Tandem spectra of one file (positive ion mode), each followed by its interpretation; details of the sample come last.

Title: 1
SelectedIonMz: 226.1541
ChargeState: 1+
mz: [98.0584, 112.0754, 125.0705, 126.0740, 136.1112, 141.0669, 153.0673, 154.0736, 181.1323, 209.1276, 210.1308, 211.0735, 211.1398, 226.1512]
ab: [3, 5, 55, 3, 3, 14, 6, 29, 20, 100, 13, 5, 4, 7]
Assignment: C11H20N3O2+; most likely C11H19N3O2 as [M+H]+. No structure assigned. Class: Carboxylic acids and derivatives. It comes off at 78 s.
Ranked candidates for C11H19N3O2 [M+H]+: NCCCCC1NC(=O)C2CCCN2C1=O, p=0.39; other, p=0.61

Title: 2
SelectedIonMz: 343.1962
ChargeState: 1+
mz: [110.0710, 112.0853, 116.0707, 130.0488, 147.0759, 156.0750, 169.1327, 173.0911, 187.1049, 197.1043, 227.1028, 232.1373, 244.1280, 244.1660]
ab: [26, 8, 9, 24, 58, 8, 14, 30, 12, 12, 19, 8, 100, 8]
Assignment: C15H27N4O5+; most likely C15H26N4O5 as [M+H]+. No structure assigned. It comes off at 96 s.
Ranked candidates for C15H26N4O5 [M+H]+: Val-Pro-Gln, CC(C)C(N)C(=O)N1CCCC1C(=O)NC(CCC(N)=O)C(=O)O, p=0.26; other, p=0.74

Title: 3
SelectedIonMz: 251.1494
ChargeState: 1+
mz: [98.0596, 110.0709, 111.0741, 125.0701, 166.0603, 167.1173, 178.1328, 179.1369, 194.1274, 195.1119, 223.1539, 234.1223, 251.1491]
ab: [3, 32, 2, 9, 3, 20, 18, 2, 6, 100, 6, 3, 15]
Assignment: Ion formula C12H19N4O2+; adduct and structure open. Class: Carboxylic acids and derivatives. It comes off at 99 s.

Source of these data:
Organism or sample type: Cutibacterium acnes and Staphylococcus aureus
Instrument: maXis
Preparation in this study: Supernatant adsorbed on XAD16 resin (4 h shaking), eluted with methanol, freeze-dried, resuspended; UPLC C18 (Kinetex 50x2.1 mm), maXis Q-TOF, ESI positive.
Treatment: coculture
Material: culture supernatant XAD16 extract
Medium: BHI liquid medium
Setting: anaerobic culture
Method: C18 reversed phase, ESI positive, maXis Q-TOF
Strain: KPA171202 and JE2
Dataset: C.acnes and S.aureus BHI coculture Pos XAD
